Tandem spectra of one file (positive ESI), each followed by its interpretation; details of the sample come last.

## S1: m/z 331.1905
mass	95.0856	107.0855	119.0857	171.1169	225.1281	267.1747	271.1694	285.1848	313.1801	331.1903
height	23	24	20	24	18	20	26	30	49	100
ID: Composition C20H27O4+; not identified further. RT 9.0 min.
Peak assignments: 95.0856 C7H11+; 107.0855 C8H11+; 119.0857 C9H11+; 171.1169 C13H15+ loss of C7H12O4; 225.1281 C16H17O+ loss of C4H10O3; 267.1747 C19H23O+ loss of CH2O2 + H2O; 271.1694 C18H23O2+ loss of C2H4O2; 285.1848 C19H25O2+ loss of CH2O2; 313.1801 C20H25O3+ loss of H2O; 331.1903 precursor

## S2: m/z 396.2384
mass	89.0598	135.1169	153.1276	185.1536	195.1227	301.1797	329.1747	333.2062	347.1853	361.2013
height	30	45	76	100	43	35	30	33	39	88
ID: Composition C21H34NO6+; not identified further. RT 9.0 min.
Peak assignments: 135.1169 C10H15+; 153.1276 C10H17O+; 185.1536 C11H21O2+; 195.1227 C8H19O5+; 301.1797 C19H25O3+ loss of C2H9NO3; 329.1747 C20H25O4+ loss of CH9NO2; 333.2062 C20H29O4+ loss of CH5NO2; 347.1853 C20H27O5+ loss of CH7NO; 361.2013 C21H29O5+ loss of H2O + NH3

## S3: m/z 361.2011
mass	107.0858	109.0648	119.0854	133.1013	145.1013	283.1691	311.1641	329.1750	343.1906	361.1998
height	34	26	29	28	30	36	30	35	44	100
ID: Composition C21H29O5+; not identified further. RT 9.0 min.
Peak assignments: 107.0858 C8H11+; 109.0648 C7H9O+; 119.0854 C9H11+; 283.1691 C19H23O2+ loss of C2H6O3; 311.1641 C20H23O3+ loss of CH6O2; 329.1750 C20H25O4+ loss of CH4O; 343.1906 C21H27O4+ loss of H2O; 361.1998 precursor

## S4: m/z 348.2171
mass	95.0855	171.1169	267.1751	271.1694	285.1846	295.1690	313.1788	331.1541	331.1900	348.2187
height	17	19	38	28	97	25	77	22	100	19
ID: Ion C20H30NO4+, likely [M+NH4]+ of C20H26O4; structure open. RT 9.0 min.
Peak assignments: 95.0855 C7H11+; 171.1169 C13H15+ loss of C7H15NO4; 267.1751 C19H23O+ loss of CH7NO3; 271.1694 C18H23O2+ loss of C2H7NO2; 285.1846 C19H25O2+ loss of CH5NO2; 295.1690 C20H23O2+ loss of 2 H2O + NH3; 331.1900 C20H27O4+ loss of NH3; 348.2187 precursor

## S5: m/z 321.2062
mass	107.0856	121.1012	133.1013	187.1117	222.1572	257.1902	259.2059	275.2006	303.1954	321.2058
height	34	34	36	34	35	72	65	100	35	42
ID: Composition C19H29O4+; not identified further. RT 9.0 min.
Peak assignments: 107.0856 C8H11+; 121.1012 C9H13+; 187.1117 C13H15O+ loss of C6H14O3; 257.1902 C18H25O+ loss of CH2O2 + H2O; 259.2059 C18H27O+ loss of CH2O3; 275.2006 C18H27O2+ loss of CH2O2; 303.1954 C19H27O3+ loss of H2O; 321.2058 precursor

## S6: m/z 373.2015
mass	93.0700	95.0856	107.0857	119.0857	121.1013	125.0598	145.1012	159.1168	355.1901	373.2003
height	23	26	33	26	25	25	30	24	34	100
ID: Composition C22H29O5+; not identified further. RT 9.1 min.
Peak assignments: 93.0700 C7H9+; 95.0856 C7H11+; 107.0857 C8H11+; 119.0857 C9H11+; 121.1013 C9H13+; 125.0598 C7H9O2+; 159.1168 C12H15+; 355.1901 C22H27O4+ loss of H2O; 373.2003 precursor

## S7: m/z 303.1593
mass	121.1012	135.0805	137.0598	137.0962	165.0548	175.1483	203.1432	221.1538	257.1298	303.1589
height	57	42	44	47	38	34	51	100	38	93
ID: Composition C18H23O4+; not identified further. RT 9.1 min.
Peak assignments: 121.1012 C9H13+ loss of C9H10O4; 135.0805 C9H11O+ loss of C9H12O3; 137.0598 C8H9O2+ loss of C10H14O2; 137.0962 C9H13O+ loss of C9H10O3; 165.0548 C9H9O3+ loss of C9H14O; 175.1483 C13H19+ loss of C5H4O4; 203.1432 C14H19O+ loss of C4H4O3; 221.1538 C14H21O2+ loss of C4H2O2; 303.1589 precursor

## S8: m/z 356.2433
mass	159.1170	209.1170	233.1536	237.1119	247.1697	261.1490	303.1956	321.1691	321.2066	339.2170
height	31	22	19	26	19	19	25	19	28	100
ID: Ion C19H34NO5+, likely [M+NH4]+ of C19H30O5; structure open. RT 9.1 min.
Peak assignments: 159.1170 C12H15+ loss of C7H19NO5; 209.1170 C12H17O3+ loss of C7H17NO2; 247.1697 C16H23O2+ loss of C3H11NO3; 261.1490 C16H21O3+ loss of C3H13NO2; 303.1956 C19H27O3+ loss of 2 H2O + NH3; 321.2066 C19H29O4+ loss of H2O + NH3; 339.2170 C19H31O5+ loss of NH3

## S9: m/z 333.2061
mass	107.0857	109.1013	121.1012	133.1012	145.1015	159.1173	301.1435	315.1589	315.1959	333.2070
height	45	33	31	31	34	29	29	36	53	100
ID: Composition C20H29O4+; not identified further. RT 9.1 min.
Peak assignments: 107.0857 C8H11+; 109.1013 C8H13+; 121.1012 C9H13+; 159.1173 C12H15+ loss of C8H14O4; 315.1959 C20H27O3+ loss of H2O; 333.2070 precursor

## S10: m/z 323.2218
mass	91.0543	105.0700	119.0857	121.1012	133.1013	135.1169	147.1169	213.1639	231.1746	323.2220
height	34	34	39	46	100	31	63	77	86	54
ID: Composition C19H31O4+; not identified further. RT 9.1 min.
Peak assignments: 91.0543 C7H7+; 105.0700 C8H9+; 119.0857 C9H11+; 121.1012 C9H13+; 135.1169 C10H15+ loss of C9H16O4; 147.1169 C11H15+ loss of C8H16O4; 213.1639 C16H21+ loss of C3H10O4; 231.1746 C16H23O+ loss of C3H8O3; 323.2220 precursor

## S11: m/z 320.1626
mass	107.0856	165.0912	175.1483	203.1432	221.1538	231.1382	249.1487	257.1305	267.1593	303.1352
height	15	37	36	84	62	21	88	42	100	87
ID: Composition C15H27ClNO4+; not identified further. RT 9.1 min.
Peak assignments: 107.0856 C8H11+; 165.0912 C10H13O2+ loss of C5H14ClNO2; 175.1483 C13H19+ loss of C2H8ClNO4; 203.1432 C14H19O+ loss of CH8ClNO3; 221.1538 C14H21O2+ loss of CH6ClNO2; 257.1305 C14H22ClO2+ loss of CH5NO2; 303.1352 C15H24ClO4+ loss of NH3

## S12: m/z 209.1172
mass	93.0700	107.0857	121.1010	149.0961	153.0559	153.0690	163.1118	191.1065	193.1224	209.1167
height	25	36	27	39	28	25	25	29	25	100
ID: Composition C12H17O3+; not identified further. RT 9.2 min.
Peak assignments: 93.0700 C7H9+ loss of C5H8O3; 107.0857 C8H11+ loss of C4H6O3; 121.1010 C9H13+ loss of C3H4O3; 149.0961 C10H13O+ loss of C2H4O2; 163.1118 C11H15O+ loss of CH2O2; 191.1065 C12H15O2+ loss of H2O; 209.1167 precursor

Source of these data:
Source given for the study: Ocean Environmental Samples
Instrument: Q Exactive
Method: Q Exactive
Dataset: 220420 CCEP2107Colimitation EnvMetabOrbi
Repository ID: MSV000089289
